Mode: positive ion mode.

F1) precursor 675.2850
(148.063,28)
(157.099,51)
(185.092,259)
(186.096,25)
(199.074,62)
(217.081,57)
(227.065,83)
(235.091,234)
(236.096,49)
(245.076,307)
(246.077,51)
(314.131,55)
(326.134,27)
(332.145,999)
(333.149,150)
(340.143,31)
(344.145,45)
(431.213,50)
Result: Main product ions: 227.065 C9H11N2O5+, 185.092 C8H13N2O3+. Likely formula C27H42N6O14 ([M+H]+, ion C27H43N6O14+). Likely class: Polypeptides. (p = 0.98). Observed at 1.1 min.

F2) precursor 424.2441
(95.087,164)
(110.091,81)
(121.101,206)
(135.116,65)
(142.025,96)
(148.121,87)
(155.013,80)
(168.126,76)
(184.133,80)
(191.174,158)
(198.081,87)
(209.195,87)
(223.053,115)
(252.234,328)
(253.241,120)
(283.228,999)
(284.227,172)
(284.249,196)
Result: Level 3: LPE 14:1 | C19H38NO7P | [M+H]+. Observed at 5.1 min.

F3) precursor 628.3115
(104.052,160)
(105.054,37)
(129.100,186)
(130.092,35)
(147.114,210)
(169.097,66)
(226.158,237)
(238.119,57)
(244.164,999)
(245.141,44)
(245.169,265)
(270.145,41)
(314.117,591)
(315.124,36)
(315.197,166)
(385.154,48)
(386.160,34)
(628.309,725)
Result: Fragments: 226.158 C16H20N+, 169.097 C8H13N2O2+, 147.114 C6H15N2O2+, 104.052 C4H10NS+. Likely formula C27H45N7O8S ([M+H]+, ion C27H46N7O8S+). (p = 0.93). Observed at 1.5 min.
Ranked candidates for C27H45N7O8S [M+H]+: CSCCC(NC(=O)C(C)NC(=O)C1CCC(=O)N1)C(=O)NC(C)C(=O)N1CCCC1C(=O)NC(CCCCN)C(=O)O (in silico) 0.20; not listed 0.80

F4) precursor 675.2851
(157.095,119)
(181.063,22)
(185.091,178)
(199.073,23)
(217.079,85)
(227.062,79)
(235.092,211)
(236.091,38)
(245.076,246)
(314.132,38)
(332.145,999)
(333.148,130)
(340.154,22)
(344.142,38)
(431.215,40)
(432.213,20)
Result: Likely formula C27H42N6O14 ([M+H]+, ion C27H43N6O14+). Likely class: Polypeptides. (p = 0.98). Observed at 1.1 min.

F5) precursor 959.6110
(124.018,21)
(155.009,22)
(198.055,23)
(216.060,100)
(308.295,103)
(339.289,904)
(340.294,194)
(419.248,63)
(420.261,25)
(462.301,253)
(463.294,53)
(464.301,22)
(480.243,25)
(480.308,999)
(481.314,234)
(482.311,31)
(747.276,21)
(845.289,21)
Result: Assigned ions: 339.289 C21H39O3+, 308.295 C20H38NO+. Ion formula C46H93N2O14P2+; adduct and structure open. (p = 0.97). Observed at 6.1 min.

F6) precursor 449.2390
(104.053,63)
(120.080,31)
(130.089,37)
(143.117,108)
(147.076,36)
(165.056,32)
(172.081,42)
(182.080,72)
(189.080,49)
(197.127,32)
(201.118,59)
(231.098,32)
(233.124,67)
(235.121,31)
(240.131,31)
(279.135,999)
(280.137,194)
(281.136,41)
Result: Main product ions: 279.135 C14H19N2O4+, 233.124 C8H17N4O4+, 143.117 C7H15N2O+. Likely formula C22H32N4O6 ([M+H]+, ion C22H33N4O6+). (p = 0.94). Observed at 2.5 min.
Ranked candidates for C22H32N4O6 [M+H]+: CCC(C)C(NC(=O)CN)C(=O)N1CCCC1C(=O)NC(Cc1ccc(O)cc1)C(=O)O (in silico) 0.17; CC(N)C(=O)NC(C(=O)N1CCCC1C(=O)NC(Cc1ccc(O)cc1)C(=O)O)C(C)C (in silico) 0.03; CC(C)CC(NC(=O)CN)C(=O)N1CCCC1C(=O)NC(Cc1ccc(O)cc1)C(=O)O (in silico) 0.03; not listed 0.77

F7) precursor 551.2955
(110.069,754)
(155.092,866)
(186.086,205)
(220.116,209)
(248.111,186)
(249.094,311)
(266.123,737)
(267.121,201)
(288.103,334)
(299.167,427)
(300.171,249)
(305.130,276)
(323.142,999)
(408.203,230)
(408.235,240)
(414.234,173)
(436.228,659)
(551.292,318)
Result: Fragments: 436.228 C19H30N7O5+, 323.142 C8H19N8O6+, 305.130 C8H17N8O5+, 288.103 C19H14NO2+, 249.094 C6H13N6O5+, 155.092 C6H11N4O+. Likely formula C24H38N8O7 ([M+H]+, ion C24H39N8O7+). Likely class: Polypeptides. (p = 0.91). Observed at 1.6 min.
Ranked candidates for C24H38N8O7 [M+H]+: CCC(C)C(NC(=O)CNC(=O)C(CCC(N)=O)NC(=O)C(N)Cc1cnc[nH]1)C(=O)N1CCCC1C(=O)O (in silico) 0.07; CC(C)CC(NC(=O)CNC(=O)C(CCC(N)=O)NC(=O)C(N)Cc1cnc[nH]1)C(=O)N1CCCC1C(=O)O (in silico) 0.05; not listed 0.88

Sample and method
Organism or sample type: Vibrio mediterranei
Mass spectrometer: maXis
Study design: Oculina patagonica corals and the pathogens Vibrio mediterranei and Vibrio coralliilyticus were studied alone and together, in petri-dish cultures and in coral experiments at 20 and 28 °C. Corals were uninfected, infected, or exposed to vibrios enclosed in dialysis membranes. The aim was to see how Vibrio competition changes coral metabolomes.
Material: bacterial culture
Setting: 28 °C
Method: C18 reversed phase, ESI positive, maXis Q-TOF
Treatment: monoculture
Study: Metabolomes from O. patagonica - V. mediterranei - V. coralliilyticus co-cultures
